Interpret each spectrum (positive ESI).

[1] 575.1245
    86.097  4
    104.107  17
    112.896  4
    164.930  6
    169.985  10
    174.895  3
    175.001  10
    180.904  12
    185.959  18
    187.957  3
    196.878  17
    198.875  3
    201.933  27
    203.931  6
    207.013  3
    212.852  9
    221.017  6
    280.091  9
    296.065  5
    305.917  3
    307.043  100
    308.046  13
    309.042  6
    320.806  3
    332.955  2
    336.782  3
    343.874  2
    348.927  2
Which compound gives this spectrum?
No confident match or formula. tR 0.3 min.

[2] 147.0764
    56.050  3 [C3H6N+]
    72.081  5
    84.045  100 [C4H6NO+]
    84.081  20
    85.048  3
    101.071  2 [C4H9N2O+]
    102.055  14 [C4H8NO2+]
    130.050  37 [C5H8NO3+]
    130.086  5
    131.053  2
    147.076  2 [precursor]
Identity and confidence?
[M+H]+, C5H10N2O3, N=C(O)CCC(N)C(=O)O, Glutamine [level 2]. (Carboxylic acids and derivatives). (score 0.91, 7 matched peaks). tR 0.3 min.

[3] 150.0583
    56.050  84 [C3H6N+]
    57.054  4
    61.011  42 [C2H5S+]
    69.884  4
    74.024  7 [C2H4NO2+]
    74.060  5 [C3H8NO+]
    82.014  3
    84.045  100 [C4H6NO+]
    85.029  4 [C4H5O2+]
    85.048  16
    85.084  3
    86.993  2
    87.027  11 [C4H7S+]
    100.025  4
    102.055  41 [C4H8NO2+]
    103.059  3
    104.053  58 [C4H10NS+]
    105.056  2
    128.019  7
    130.050  16
    131.053  4
    133.032  40 [C5H9O2S+]
    134.035  3
    148.060  3
    150.058  7 [precursor]
What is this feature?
[M+H]+ of C5H11NO2S. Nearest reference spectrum Methionine, CSCCC(N)C(=O)O; the fit is partial, so an isomer is as likely. Compound class: Carboxylic acids and derivatives. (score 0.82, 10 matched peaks). tR 0.3 min.

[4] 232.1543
    60.045  7 [C2H6NO+]
    60.081  11 [C3H10N+]
    70.066  13 [C4H8N+]
    71.069  3
    72.081  6 [C4H10N+]
    84.045  3
    84.081  7 [C5H10N+]
    85.029  100 [C4H5O2+]
    86.032  4
    86.097  6 [C5H12N+]
    106.050  8 [C3H8NO3+]
    118.086  2
    142.086  3
    143.090  3
    144.102  3
    158.117  8 [C8H16NO2+]
    173.080  10 [C8H13O4+]
    200.103  3
    230.158  12
    232.154  29 [precursor]
Identity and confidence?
Fragments are those of a acylcarnitine. Mass fits CAR 4:0, C11H21NO4, as [M+H]+. tR 0.3 min.

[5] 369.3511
    55.055  14 [C4H7+]
    57.071  14 [C4H9+]
    67.055  27 [C5H7+]
    69.070  25 [C5H9+]
    71.086  12 [C5H11+]
    79.055  15 [C6H7+]
    81.070  55 [C6H9+]
    83.086  22 [C6H11+]
    91.055  15 [C7H7+]
    93.070  24 [C7H9+]
    95.086  53 [C7H11+]
    97.101  12 [C7H13+]
    105.070  29 [C8H9+]
    107.086  25 [C8H11+]
    109.101  45 [C8H13+]
    119.085  26 [C9H11+]
    121.101  20 [C9H13+]
    123.117  14 [C9H15+]
    133.101  22 [C10H13+]
    135.117  36 [C10H15+]
    147.117  62 [C11H15+]
    149.132  16 [C11H17+]
    161.132  47 [C12H17+]
    175.148  18 [C13H19+]
    184.012  19
    273.006  14
    291.016  34
    369.351  100 [precursor]
What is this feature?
Formula only (level 4): ion C27H45+; adduct uncertain. tR 0.4 min.

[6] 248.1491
    60.081  10 [C3H10N+]
    85.029  100 [C4H5O2+]
    86.032  3
    87.044  2
    103.039  13 [C4H7O3+]
    118.086  45 [C5H12NO2+]
    132.077  2
    144.102  3
    145.049  2
    189.076  9 [C8H13O5+]
    248.149  57 [precursor]
What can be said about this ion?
CAR 4:0;O, C11H21NO5, [M+H]+; acylcarnitine by its class-specific fragments. tR 0.4 min.

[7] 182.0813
    56.943  6
    72.938  7
    84.960  4
    86.097  15
    91.055  29 [C7H7+]
    92.058  7
    95.049  13 [C6H7O+]
    113.964  30
    114.055  3
    114.956  4
    116.972  3
    119.049  40 [C8H7O+]
    120.053  7
    123.044  48 [C7H7O2+]
    124.047  9
    125.000  11
    126.055  4 [C6H8NO2+]
    131.974  5
    136.076  100 [C8H10NO+]
    137.079  21
    140.070  4 [C7H10NO2+]
    141.958  9
    147.044  18 [C9H7O2+]
    148.048  5
    159.969  4
    165.054  40 [C9H9O3+]
    166.059  9
    182.081  6 [precursor]
Annotation?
Composition C9H12NO3+; not identified further. Class: Carboxylic acids and derivatives. Confidence 1.00. tR 0.5 min.

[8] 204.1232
    60.045  34 [C2H6NO+]
    60.081  13 [C3H10N+]
    70.009  2
    70.066  2
    72.081  4 [C4H10N+]
    84.045  3
    84.081  2
    85.029  100 [C4H5O2+]
    86.032  4
    86.097  19 [C5H12N+]
    132.102  3
    138.055  2
    144.102  3
    145.049  12 [C6H9O4+]
    158.117  5 [C8H16NO2+]
    179.991  2
    181.978  3
    199.990  3
    204.123  32 [precursor]
What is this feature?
Composition C9H18NO4+; not identified further. Confidence 1.00. tR 0.6 min.

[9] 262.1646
    56.966  8
    67.055  23 [C5H7+]
    69.070  9 [C5H9+]
    70.066  17 [C4H8N+]
    72.081  10 [C4H10N+]
    79.055  9 [C6H7+]
    81.034  9 [C5H5O+]
    81.070  28 [C6H9+]
    84.045  37 [C4H6NO+]
    84.081  11 [C5H10N+]
    85.029  100 [C4H5O2+]
    86.097  28 [C5H12N+]
    91.054  12 [C7H7+]
    93.070  13 [C7H9+]
    95.086  29 [C7H11+]
    98.984  22
    105.070  10 [C8H9+]
    109.101  14 [C8H13+]
    132.077  26
    133.101  10 [C10H13+]
    142.032  28
    145.050  9 [C6H9O4+]
    170.027  9
    197.128  10
    238.936  22
    243.133  16
    245.225  14
    262.164  51 [precursor]
Which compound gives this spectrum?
acylcarnitine; CAR 5:0;O; C12H23NO5; [M+H]+. The places of the oxygens and of any double bond are not determined. tR 0.6 min.

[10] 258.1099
    57.071  3
    60.081  7 [C3H10N+]
    67.055  2
    69.071  2
    70.066  4
    71.073  2
    72.081  2
    84.045  3
    84.081  5
    86.097  22 [C5H12N+]
    98.984  6 [H4O4P+]
    104.107  100 [C5H14NO+]
    105.110  5
    125.000  20 [C2H6O4P+]
    127.050  2
    154.942  2
    184.073  9 [C5H15NO4P+]
    234.951  10
    256.263  10
    258.109  29 [precursor]
Which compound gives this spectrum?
Level 3: C8H20NO6P | [M+H]+ | Glycero-3-phosphocholine or isomer | C[N+](C)(C)CCOP(=O)([O-])OCC(O)CO. Compound class: Glycerophospholipids. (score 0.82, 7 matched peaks). tR 0.6 min.

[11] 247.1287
    56.965  12
    67.055  13 [C5H7+]
    69.070  16 [C5H9+]
    70.066  12 [C4H8N+]
    72.081  61 [C4H10N+]
    79.055  13 [C6H7+]
    81.070  13 [C6H9+]
    84.045  33 [C4H6NO+]
    84.081  26 [C5H10N+]
    85.029  25 [C4H5O2+]
    86.097  67 [C5H12N+]
    88.040  35 [C3H6NO2+]
    91.054  14 [C7H7+]
    93.070  13 [C7H9+]
    95.086  13 [C7H11+]
    98.097  11 [C6H12N+]
    110.024  11 [C5H4NO2+]
    118.086  100 [C5H12NO2+]
    132.102  33 [C6H14NO2+]
    141.102  19 [C7H13N2O+]
    156.102  13 [C8H14NO2+]
    166.086  14 [C9H12NO2+]
    201.123  26 [C9H17N2O3+]
    212.092  15 [C10H14NO4+]
    228.122  19
    229.118  12 [C10H17N2O4+]
    230.138  20
    247.131  19 [precursor]
Best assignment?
Ion C10H19N2O5+, likely [M+H]+ of C10H18N2O5; structure open. Class: Carboxylic acids and derivatives. Confidence 0.93. tR 0.7 min.
Possible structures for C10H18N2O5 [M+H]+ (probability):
25% gamma-glutamylvaline, CC(C)C(NC(=O)CCC(N)C(=O)O)C(=O)O
7% H-glu-val-oh, CC(C)C(NC(=O)C(N)CCC(=O)O)C(=O)O
5% Asp-Ile, CCC(C)C(NC(=O)C(N)CC(=O)O)C(=O)O
4% 2-amino-5-[[(1S)-1-carboxybutyl]amino]-5-oxopentanoic acid, CCCC(NC(=O)CCC(N)C(=O)O)C(=O)O
59% not listed

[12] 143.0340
    53.039  6 [C4H5+]
    55.019  5 [C3H3O+]
    56.943  7
    57.034  5 [C3H5O+]
    62.930  4
    69.034  4
    70.066  10
    71.050  33 [C4H7O+]
    72.938  6
    81.034  11 [C5H5O+]
    84.045  4
    84.960  5
    85.029  5 [C4H5O2+]
    90.948  3
    98.060  19
    98.097  5
    99.044  100 [C5H7O2+]
    113.964  12
    120.023  2
    121.966  9
    122.019  6
    125.023  3
    127.039  21
    131.974  3
    143.034  59 [precursor]
Which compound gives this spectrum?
Composition C6H7O4+; not identified further. Confidence 0.98. tR 0.7 min.

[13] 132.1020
    69.070  6 [C5H9+]
    84.045  9 [C4H6NO+]
    84.081  2
    85.048  3
    86.097  100 [C5H12N+]
    87.100  7
    90.055  36 [C3H8NO2+]
    132.102  3 [precursor]
What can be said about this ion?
Composition C6H14NO2+; not identified further. Class: Carboxylic acids and derivatives. Possibly formed in the source. Confidence 1.00. tR 0.8 min.

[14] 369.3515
    55.055  14 [C4H7+]
    57.071  13 [C4H9+]
    67.055  26 [C5H7+]
    69.070  22 [C5H9+]
    71.086  12 [C5H11+]
    79.055  14 [C6H7+]
    81.070  55 [C6H9+]
    83.086  19 [C6H11+]
    91.054  13 [C7H7+]
    93.070  22 [C7H9+]
    95.086  52 [C7H11+]
    97.101  14 [C7H13+]
    105.070  29 [C8H9+]
    107.086  23 [C8H11+]
    109.101  45 [C8H13+]
    111.117  8 [C8H15+]
    119.086  22 [C9H11+]
    121.101  15 [C9H13+]
    123.117  15 [C9H15+]
    133.101  20 [C10H13+]
    135.117  34 [C10H15+]
    147.117  56 [C11H15+]
    149.132  16 [C11H17+]
    161.132  44 [C12H17+]
    175.148  15 [C13H19+]
    215.179  10 [C16H23+]
    243.210  8 [C18H27+]
    369.351  100 [precursor]
What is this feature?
Composition C27H45+; not identified further. Class: Steroids and steroid derivatives. Confidence 1.00. tR 0.9 min.

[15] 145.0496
    53.039  8 [C4H5+]
    55.019  5 [C3H3O+]
    57.034  5 [C3H5O+]
    70.066  5
    71.050  35 [C4H7O+]
    72.081  2
    81.034  10 [C5H5O+]
    84.045  5
    84.960  5
    85.029  5 [C4H5O2+]
    86.097  3
    98.060  9
    98.097  4
    99.044  100 [C5H7O2+]
    100.048  6
    118.065  3
    121.966  7
    122.019  7
    123.965  3
    127.039  21 [C6H7O3+]
    143.034  4
    145.049  13 [precursor]
Identity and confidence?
Composition C6H9O4+; not identified further. Confidence 1.00. tR 0.9 min.

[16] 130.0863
    56.050  4
    69.070  4
    82.066  6 [C5H8N+]
    84.045  100 [C4H6NO+]
    84.081  8 [C5H10N+]
    85.048  5
    86.097  69 [C5H12N+]
    90.055  9 [C3H8NO2+]
    97.008  6
    122.019  2
    128.042  3
    128.070  5
    130.086  3 [precursor]
Which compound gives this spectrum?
Composition C6H12NO2+; not identified further. Confidence 0.99. tR 1.0 min.

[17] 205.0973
    60.045  14
    85.029  5
    117.070  2 [C9H9+]
    118.065  31 [C8H8N+]
    119.068  2
    130.065  3 [C9H8N+]
    132.081  10 [C9H10N+]
    142.065  4 [C10H8N+]
    143.073  4
    144.081  17 [C10H10N+]
    146.060  84 [C9H8NO+]
    147.063  7
    159.092  10 [C10H11N2+]
    170.060  6 [C11H8NO+]
    188.070  100 [C11H10NO2+]
    189.074  14
    205.097  2 [precursor]
Annotation?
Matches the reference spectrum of Tryptophan. Formula C11H12N2O2, ion [M+H]+, structure NC(Cc1c[nH]c2ccccc12)C(=O)O. Ambiguous: O=C(O)CNCc1c[nH]c2ccccc12 fits too. (Indoles and derivatives). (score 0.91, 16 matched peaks). tR 1.0 min.

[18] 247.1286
    56.965  28
    67.055  27 [C5H7+]
    69.070  20 [C5H9+]
    79.055  25 [C6H7+]
    81.070  29 [C6H9+]
    84.081  40 [C5H10N+]
    84.960  32
    86.097  100 [C5H12N+]
    88.040  48 [C3H6NO2+]
    91.054  31 [C7H7+]
    93.070  22 [C7H9+]
    95.086  33 [C7H11+]
    98.097  19 [C6H12N+]
    105.070  33 [C8H9+]
    107.086  18 [C8H11+]
    119.086  20 [C9H11+]
    121.101  18 [C9H13+]
    132.102  63 [C6H14NO2+]
    141.102  20 [C7H13N2O+]
    156.102  17 [C8H14NO2+]
    194.944  20
    201.005  25
    201.123  48 [C9H17N2O3+]
    228.123  36
    228.977  18
    230.138  29
    245.225  27
    247.132  26 [precursor]
Identity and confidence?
Composition C10H19N2O5+; not identified further. Class: Carboxylic acids and derivatives. Confidence 0.90. tR 1.0 min.
Possible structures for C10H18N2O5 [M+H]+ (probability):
4% aspartylleucine, CC(C)CC(NC(=O)C(N)CC(=O)O)C(=O)O
4% Asp-Ile, CCC(C)C(NC(=O)C(N)CC(=O)O)C(=O)O
4% Leu-Asp, CC(C)CC(N)C(=O)NC(CC(=O)O)C(=O)O
4% beta-Aspartylleucine, CC(C)CC(NC(=O)CC(N)C(=O)O)C(=O)O
84% not listed

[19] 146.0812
    53.039  8 [C4H5+]
    55.019  4 [C3H3O+]
    57.034  5 [C3H5O+]
    70.066  2
    71.050  37 [C4H7O+]
    81.034  12 [C5H5O+]
    84.045  6 [C4H6NO+]
    84.081  2
    84.960  3
    85.029  5 [C4H5O2+]
    86.097  8
    98.060  4
    99.044  100 [C5H7O2+]
    100.048  8
    100.076  3
    118.065  5
    121.966  5
    122.019  6
    123.964  3
    127.039  22
    146.081  3 [precursor]
What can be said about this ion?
Composition C6H12NO3+; not identified further. Confidence 0.94. tR 1.2 min.

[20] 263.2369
    55.055  29 [C4H7+]
    56.965  13
    57.071  25 [C4H9+]
    67.055  67 [C5H7+]
    69.070  28 [C5H9+]
    79.055  32 [C6H7+]
    81.070  100 [C6H9+]
    83.086  19 [C6H11+]
    84.960  12
    86.097  21
    91.055  26 [C7H7+]
    93.070  31 [C7H9+]
    95.086  77 [C7H11+]
    105.070  26 [C8H9+]
    107.086  26 [C8H11+]
    109.101  40 [C8H13+]
    119.086  19 [C9H11+]
    120.081  12
    121.101  25 [C9H13+]
    123.117  22 [C9H15+]
    133.101  20 [C10H13+]
    135.117  20 [C10H15+]
    147.117  21 [C11H15+]
    149.132  14 [C11H17+]
    161.132  15 [C12H17+]
    238.936  23
    245.226  34 [C18H29+]
    263.236  69 [precursor]
Which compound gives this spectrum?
Level 4: C18H31O+. tR 1.2 min.

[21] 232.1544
    55.055  4
    55.935  5
    60.081  9 [C3H10N+]
    67.055  3
    69.070  5 [C5H9+]
    70.066  5 [C4H8N+]
    71.050  3
    72.081  11 [C4H10N+]
    79.055  3
    81.034  3
    81.070  4
    84.045  5 [C4H6NO+]
    84.081  3
    84.960  6
    85.029  100 [C4H5O2+]
    86.006  3
    86.032  5
    86.097  33 [C5H12N+]
    91.055  7 [C7H7+]
    93.070  3
    95.086  3
    105.070  5 [C8H9+]
    119.086  3
    128.951  8
    146.961  5
    161.961  5
    173.081  10 [C8H13O4+]
    232.154  32 [precursor]
Identity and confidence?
[M+H]+ of CAR 4:0, C11H21NO4 (rule-based lipid annotation). The spectrum gives chain length, not branching or attachment site. tR 1.2 min.

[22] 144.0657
    53.039  8 [C4H5+]
    55.019  6 [C3H3O+]
    57.034  5 [C3H5O+]
    69.034  3
    70.066  5
    71.050  32 [C4H7O+]
    81.034  10 [C5H5O+]
    84.960  4
    85.029  4 [C4H5O2+]
    86.097  5
    98.060  10
    98.097  3
    99.044  100 [C5H7O2+]
    100.047  4
    121.966  3
    122.019  8
    127.039  21 [C6H7O3+]
    144.065  2 [precursor]
Best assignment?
Composition C6H10NO3+; not identified further. Confidence 1.00. tR 1.4 min.
Possible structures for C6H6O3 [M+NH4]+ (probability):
8% 3-hydroxy-5-methylfuran-2-carbaldehyde, Cc1cc(O)c(C=O)o1
7% 2-methyl-5-methylenefuran-3,4-dione, C=C1OC(C)C(=O)C1=O
85% not listed

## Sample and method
Species: Mus musculus
Mass spectrometer: Q Exactive Plus
Health: acute Chagas disease
Treatment: infected, vehicle (water)
Time: 17 days after infection
Strain: C3H/HeJ
Material: oesophagus
Method: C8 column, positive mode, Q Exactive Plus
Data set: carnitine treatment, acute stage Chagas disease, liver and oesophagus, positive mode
Keywords: Chagas disease, treatment, carnitine, benznidazole, liver, oesophagus
